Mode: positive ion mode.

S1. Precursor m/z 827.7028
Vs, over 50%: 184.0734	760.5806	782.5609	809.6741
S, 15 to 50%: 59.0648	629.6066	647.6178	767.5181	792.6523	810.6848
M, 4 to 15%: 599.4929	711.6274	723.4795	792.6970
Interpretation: Unassigned. tR 564 s.

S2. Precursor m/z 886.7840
Vs, over 50%: 886.7795 [precursor]
S, 15 to 50%: 587.5018 [C38H67O4+]	589.5176 [C38H69O4+]	601.5165 [C39H69O4+]
M, 4 to 15%: 599.5023 [C39H67O4+]	603.5291	869.7552
W, up to 4%: 263.2359	573.4885	575.4975	577.5117	591.5302	615.5330 [C40H71O4+]	851.7444
Interpretation: triacylglycerol; TG 53:4; C56H100O6; [M+NH4]+. Sum composition; the individual chains are not resolved. tR 624 s.

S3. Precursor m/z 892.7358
Vs, over 50%: 892.7393 [precursor]
S, 15 to 50%: 597.4860 [C39H65O4+]	619.5280 [C39H71O5+]
M, 4 to 15%: 571.4743 [C37H63O4+]	573.4870 [C37H65O4+]	577.5159	593.5117 [C37H69O5+]	595.4722 [C39H63O4+]	875.7104 [C57H95O6+]
W, up to 4%: 337.2732 [C21H37O3+]	579.5275	599.5011 [C39H67O4+]	621.4882 [C41H65O4+]	857.7090 [C57H93O5+]
Interpretation: [M+NH4]+ of TG 54:8, C57H94O6 (rule-based lipid annotation). tR 586 s.

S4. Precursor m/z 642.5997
Vs, over 50%: 341.3042 [C21H41O3+]	607.5616
M, 4 to 15%: 625.5753 [C39H77O5+]	642.5994 [precursor]
W, up to 4%: 267.2689	285.2791
Interpretation: Lipid: DG 18:0_18:0 (C39H76O5, [M+NH4]+). tR 530 s.

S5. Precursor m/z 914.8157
Vs, over 50%: 914.8120 [precursor]
S, 15 to 50%: 601.5184 [C39H69O4+]	615.5310	617.5486 [C40H73O4+]
M, 4 to 15%: 603.5300	897.7866 [C58H105O6+]
W, up to 4%: 265.2542	339.2889	589.5239	599.5032 [C39H67O4+]	605.5330	627.5318	629.5518 [C41H73O4+]	879.7808
Interpretation: Level 3: TG 55:4 | C58H104O6 | [M+NH4]+. tR 638 s.

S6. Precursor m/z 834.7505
Vs, over 50%: 561.4865 [C36H65O4+]	575.5020 [C37H67O4+]	834.7483 [precursor]
S, 15 to 50%: 535.4706 [C34H63O4+]	537.4866 [C34H65O4+]	549.4871 [C35H65O4+]	563.5013 [C36H67O4+]	589.5165 [C38H69O4+]
M, 4 to 15%: 547.4689	577.5168 [C37H69O4+]
W, up to 4%: 263.2383	603.5349 [C39H71O4+]	817.7243 [C52H97O6+]	832.0780
Interpretation: Lipid: TG 49:2 (C52H96O6, [M+NH4]+). Sum composition; the individual chains are not resolved. tR 616 s.

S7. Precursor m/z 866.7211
Vs, over 50%: 599.5018 [C39H67O4+]	866.7180 [precursor]
S, 15 to 50%: 569.4545 [C37H61O4+]	849.6927
M, 4 to 15%: 571.4695 [C37H63O4+]	597.4860 [C39H65O4+]	601.5151
W, up to 4%: 337.2730 [C21H37O3+]	545.4555 [C35H61O4+]	547.4707 [C35H63O4+]	567.4379	573.4853	595.4727 [C39H63O4+]	831.6865
Interpretation: Level 3: TG 52:7 | C55H92O6 | [M+NH4]+. tR 584 s.

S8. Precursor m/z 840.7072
Vs, over 50%: 840.7034 [precursor]
S, 15 to 50%: 543.4404 [C35H59O4+]	573.4859 [C37H65O4+]	599.5019 [C39H67O4+]
M, 4 to 15%: 545.4535	569.4559 [C37H61O4+]	571.4715 [C37H63O4+]	597.4879 [C39H65O4+]	601.5172 [C39H69O4+]	823.6789 [C53H91O6+]
W, up to 4%: 337.2716	519.4382	541.4221	805.6748 [C53H89O5+]
Interpretation: Level 3: TG 50:6 | C53H90O6 | [M+NH4]+. tR 579 s.

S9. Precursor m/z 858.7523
Vs, over 50%: 561.4851	573.4858 [C37H65O4+]	587.5010 [C38H67O4+]	858.7466 [precursor]
S, 15 to 50%: 559.4710 [C36H63O4+]	599.5020 [C39H67O4+]	601.5173 [C39H69O4+]	841.7247 [C54H97O6+]
M, 4 to 15%: 263.2377 [C18H31O+]	563.5023 [C36H67O4+]	575.5010 [C37H67O4+]	585.4858 [C38H65O4+]	603.5312	823.7150 [C54H95O5+]
Interpretation: triacylglycerol; TG 51:4; C54H96O6; [M+NH4]+. Only the total of carbons and double bonds is known. tR 606 s.

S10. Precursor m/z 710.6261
Vs, over 50%: 710.6267 [precursor]
S, 15 to 50%: 409.3307 [C25H45O4+]	411.3453 [C25H47O4+]	437.3607 [C27H49O4+]	577.5168 [C37H69O4+]	605.5485 [C39H73O4+]
W, up to 4%: 265.2531 [C18H33O+]	423.3489 [C26H47O4+]	591.5347 [C38H71O4+]	635.5969	693.6079
Interpretation: triacylglycerol; TG 40:1; C43H80O6; [M+NH4]+. tR 558 s.

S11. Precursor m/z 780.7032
Vs, over 50%: 780.7041 [precursor]
S, 15 to 50%: 507.4403 [C32H59O4+]	509.4540	521.4539	535.4713 [C34H63O4+]
M, 4 to 15%: 481.4234 [C30H57O4+]	493.4218	495.4377	523.4697 [C33H63O4+]	537.4836	549.4899 [C35H65O4+]	563.5021 [C36H67O4+]	577.5212 [C37H69O4+]
W, up to 4%: 591.5384 [C38H71O4+]
Interpretation: Lipid: TG 45:1 (C48H90O6, [M+NH4]+). tR 601 s.

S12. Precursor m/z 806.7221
Vs, over 50%: 806.7180 [precursor]
S, 15 to 50%: 509.4553 [C32H61O4+]	533.4551 [C34H61O4+]	535.4705 [C34H63O4+]	547.4687	561.4865 [C36H65O4+]
M, 4 to 15%: 507.4380	521.4543 [C33H61O4+]	549.4869 [C35H65O4+]	563.4996	575.5004	589.5172 [C38H69O4+]
W, up to 4%: 519.4404 [C33H59O4+]	577.5161
Interpretation: Level 3: TG 47:2 | C50H92O6 | [M+NH4]+. tR 603 s.

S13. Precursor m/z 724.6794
Vs, over 50%: 339.2893 [C21H39O3+]	425.3981 [C27H53O3+]	689.6403
S, 15 to 50%: 724.6775 [precursor]
M, 4 to 15%: 707.6514
Interpretation: diacylglycerol; DG 18:1_24:0; C45H86O5; [M+NH4]+. tR 583 s.

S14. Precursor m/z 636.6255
Vs, over 50%: 618.6168 [C41H80NO2+]
S, 15 to 50%: 264.2687 [C18H34N+]	636.6294
M, 4 to 15%: 282.2792 [C18H36NO+]	600.6085 [C41H78NO+]
W, up to 4%: 250.2521	252.2682	588.6051
Interpretation: [M+H]+ of Cer 18:1;O2/23:0, C41H81NO3 (rule-based lipid annotation). tR 527 s.

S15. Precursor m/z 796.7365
Vs, over 50%: 523.4701 [C33H63O4+]	551.5015 [C35H67O4+]	796.7352 [precursor]
Interpretation: Level 3: TG 46:0 | C49H94O6 | [M+NH4]+. tR 621 s.

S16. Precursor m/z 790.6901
Vs, over 50%: 575.5013 [C37H67O4+]	790.6865 [precursor]
S, 15 to 50%: 491.4089 [C31H55O4+]	493.4238 [C31H57O4+]	517.4244 [C33H57O4+]	519.4391 [C33H59O4+]	545.4550 [C35H61O4+]	547.4708 [C35H63O4+]	573.4857 [C37H65O4+]	601.5164 [C39H69O4+]	603.5322 [C39H71O4+]
M, 4 to 15%: 549.4859 [C35H65O4+]	605.5474	773.6611
Interpretation: Lipid: TG 46:3 (C49H88O6, [M+NH4]+). tR 583 s.

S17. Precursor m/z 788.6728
Vs, over 50%: 788.6638
S, 15 to 50%: 184.0738	491.4089 [C31H55O4+]	573.4855 [C37H65O4+]
M, 4 to 15%: 489.3927 [C31H53O4+]	493.4239 [C31H57O4+]	517.4234 [C33H57O4+]	547.4729 [C35H63O4+]	599.5022 [C39H67O4+]	601.5182 [C39H69O4+]	771.6461
W, up to 4%: 519.4424 [C33H59O4+]	545.4548 [C35H61O4+]	571.4703 [C37H63O4+]
Interpretation: [M+NH4]+ of TG 46:4, C49H86O6 (rule-based lipid annotation). tR 567 s.

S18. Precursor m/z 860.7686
Vs, over 50%: 561.4864 [C36H65O4+]	563.5020 [C36H67O4+]	575.5015 [C37H67O4+]	587.5017 [C38H67O4+]	860.7631 [precursor]
S, 15 to 50%: 573.4869 [C37H65O4+]	589.5173 [C38H69O4+]	601.5169 [C39H69O4+]
M, 4 to 15%: 577.5156	603.5317	843.7400 [C54H99O6+]
W, up to 4%: 263.2377 [C18H31O+]	825.7321	858.0059
Interpretation: triacylglycerol; TG 51:3; C54H98O6; [M+NH4]+. Sum composition; the individual chains are not resolved. tR 622 s.

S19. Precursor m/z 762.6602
Vs, over 50%: 762.6545 [precursor]
S, 15 to 50%: 465.3919 [C29H53O4+]	491.4078 [C31H55O4+]	573.4841
M, 4 to 15%: 184.0732	463.3763 [C29H51O4+]	489.3912	517.4257 [C33H57O4+]	519.4390 [C33H59O4+]	547.4692	575.5009 [C37H67O4+]	601.5164 [C39H69O4+]	745.6296
W, up to 4%: 545.4559 [C35H61O4+]
Interpretation: Lipid: TG 44:3 (C47H84O6, [M+NH4]+). tR 563 s.

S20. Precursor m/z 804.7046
Vs, over 50%: 804.7037 [precursor]
S, 15 to 50%: 507.4392 [C32H59O4+]
M, 4 to 15%: 505.4220	519.4355	531.4379	533.4538	545.4545 [C35H61O4+]	547.4691	559.4673	561.4864 [C36H65O4+]	575.5014 [C37H67O4+]	589.5184 [C38H69O4+]	603.5339 [C39H71O4+]	689.6393
Interpretation: [M+NH4]+ of TG 47:3, C50H90O6 (rule-based lipid annotation). Sum composition; the individual chains are not resolved. tR 591 s.

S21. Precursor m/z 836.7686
Vs, over 50%: 563.5017 [C36H67O4+]	836.7664 [precursor]
S, 15 to 50%: 537.4862 [C34H65O4+]	551.5022 [C35H67O4+]	577.5173 [C37H69O4+]
M, 4 to 15%: 549.4861 [C35H65O4+]	565.5169 [C36H69O4+]	591.5308
Interpretation: [M+NH4]+ of TG 49:1, C52H98O6 (rule-based lipid annotation). Sum composition; the individual chains are not resolved. tR 631 s.

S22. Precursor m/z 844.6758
Vs, over 50%: 844.6695
S, 15 to 50%: 184.0733 [C5H15NO4P+]
M, 4 to 15%: 841.9686
W, up to 4%: 86.0984	125.0005 [C2H6O4P+]	184.9631	185.1675	504.3439	580.4293	661.6095	664.6571	682.6671	809.6999	827.7133
Interpretation: phosphatidylcholine; PC 40:1; C48H94NO8P; [M+H]+. tR 520 s.

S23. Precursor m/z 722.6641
Vs, over 50%: 423.3820 [C27H51O3+]	687.6254	722.6616 [precursor]
S, 15 to 50%: 339.2892 [C21H39O3+]
M, 4 to 15%: 705.6343
Interpretation: Fragments are those of a diacylglycerol. Mass fits DG 18:1_24:1, C45H84O5, as [M+NH4]+. tR 563 s.

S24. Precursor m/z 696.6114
Vs, over 50%: 397.3311 [C24H45O4+]	423.3466 [C26H47O4+]	577.5171 [C37H69O4+]	696.6099 [precursor]
W, up to 4%: 265.2527
Interpretation: Likely formula C42H78O6 ([M+NH4]+, ion C42H82NO6+). Likely class: Glycerolipids. tR 545 s.

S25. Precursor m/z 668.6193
Vs, over 50%: 633.5802 [C41H77O4+]
S, 15 to 50%: 339.2896 [C21H39O3+]	369.3357 [C23H45O3+]	668.6161 [precursor]
M, 4 to 15%: 311.2581 [C19H35O3+]	397.3677 [C25H49O3+]	651.5933 [C41H79O5+]
W, up to 4%: 341.3055	367.3201	395.3477
Interpretation: [M+NH4]+ of DG 18:1_20:0, C41H78O5 (rule-based lipid annotation). tR 540 s.

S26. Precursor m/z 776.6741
Vs, over 50%: 776.6728 [precursor]
S, 15 to 50%: 575.4996	661.6086	758.7345
M, 4 to 15%: 264.2681 [C18H34N+]	477.3891	479.4070	502.4981 [C34H64NO+]	503.4075 [C32H55O4+]	505.4200	547.4681	589.5198 [C38H69O4+]
W, up to 4%: 603.5300	741.6571
Interpretation: Level 3: TG 45:3 | C48H86O6 | [M+NH4]+. tR 578 s.

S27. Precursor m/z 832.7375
Vs, over 50%: 535.4704 [C34H63O4+]	547.4711 [C35H63O4+]	561.4850	573.4855 [C37H65O4+]	832.7319 [precursor]
S, 15 to 50%: 533.4550 [C34H61O4+]	575.5011 [C37H67O4+]	587.5013 [C38H67O4+]	815.7087 [C52H95O6+]
M, 4 to 15%: 549.4863 [C35H65O4+]	559.4705 [C36H63O4+]	577.5159	589.5165 [C38H69O4+]	601.5167 [C39H69O4+]
Interpretation: triacylglycerol; TG 49:3; C52H94O6; [M+NH4]+. tR 603 s.

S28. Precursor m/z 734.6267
Vs, over 50%: 734.6251 [precursor]
S, 15 to 50%: 435.3472 [C27H47O4+]	437.3616 [C27H49O4+]	601.5190 [C39H69O4+]
M, 4 to 15%: 184.0734	629.5479 [C41H73O4+]	635.6502	717.6035 [C45H81O6+]
W, up to 4%: 263.2400	407.3150 [C25H43O4+]	409.3273	463.3807 [C29H51O4+]	547.4700 [C35H63O4+]	573.4875 [C37H65O4+]
Interpretation: Lipid: TG 42:3 (C45H80O6, [M+NH4]+). tR 543 s.

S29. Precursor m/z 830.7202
Vs, over 50%: 830.7188 [precursor]
S, 15 to 50%: 533.4551 [C34H61O4+]	559.4695 [C36H63O4+]	573.4851 [C37H65O4+]
M, 4 to 15%: 531.4369	535.4694	545.4543 [C35H61O4+]	561.4849	571.4688	575.5015 [C37H67O4+]	587.5005	599.5002	601.5167 [C39H69O4+]	813.6948 [C52H93O6+]
Interpretation: Lipid: TG 49:4 (C52H92O6, [M+NH4]+). tR 593 s.

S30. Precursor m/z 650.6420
Vs, over 50%: 632.6323 [C42H82NO2+]
S, 15 to 50%: 264.2693 [C18H34N+]	650.6422 [precursor]
M, 4 to 15%: 252.2686 [C17H34N+]	282.2802 [C18H36NO+]	614.6213 [C42H80NO+]
W, up to 4%: 602.6204
Interpretation: Level 3: Cer 18:1;O2/24:0 | C42H83NO3 | [M+H]+. Double-bond positions are not determined. tR 540 s.

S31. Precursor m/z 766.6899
Vs, over 50%: 493.4245 [C31H57O4+]	766.6888 [precursor]
S, 15 to 50%: 467.4080 [C29H55O4+]	495.4390 [C31H59O4+]	521.4547 [C33H61O4+]	549.4860 [C35H65O4+]	577.5176 [C37H69O4+]
M, 4 to 15%: 523.4691	551.5011 [C35H67O4+]
W, up to 4%: 265.2545	465.3939	605.5487	749.6612	764.2334
Interpretation: Lipid: TG 44:1 (C47H88O6, [M+NH4]+). tR 593 s.

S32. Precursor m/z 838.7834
Vs, over 50%: 565.5182 [C36H69O4+]	838.7828 [precursor]
S, 15 to 50%: 551.5020 [C35H67O4+]
M, 4 to 15%: 537.4863 [C34H65O4+]	579.5343 [C37H71O4+]
W, up to 4%: 593.5509
Interpretation: Lipid: TG 49:0 (C52H100O6, [M+NH4]+). tR 644 s.

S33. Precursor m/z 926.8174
Vs, over 50%: 627.5316	926.8094 [precursor]
S, 15 to 50%: 601.5165 [C39H69O4+]	603.5327 [C39H71O4+]	629.5477 [C41H73O4+]	909.7864 [C59H105O6+]
M, 4 to 15%: 577.5171 [C37H69O4+]	599.5009 [C39H67O4+]	653.5475 [C43H73O4+]	891.7743
W, up to 4%: 289.2532 [C20H33O+]	339.2886 [C21H39O3+]	625.5177 [C41H69O4+]	631.5651 [C41H75O4+]
Interpretation: [M+NH4]+ of TG 56:5, C59H104O6 (rule-based lipid annotation). tR 634 s.

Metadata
Organism or sample type: Mus musculus
Strain: BTBR
Material: sciatic nerve
Genotype: ob/+ heterozygote
Time: 36 weeks of age
Treatment: high-fat diet (54% kcal lard)
Method: QTOF positive mode
Study: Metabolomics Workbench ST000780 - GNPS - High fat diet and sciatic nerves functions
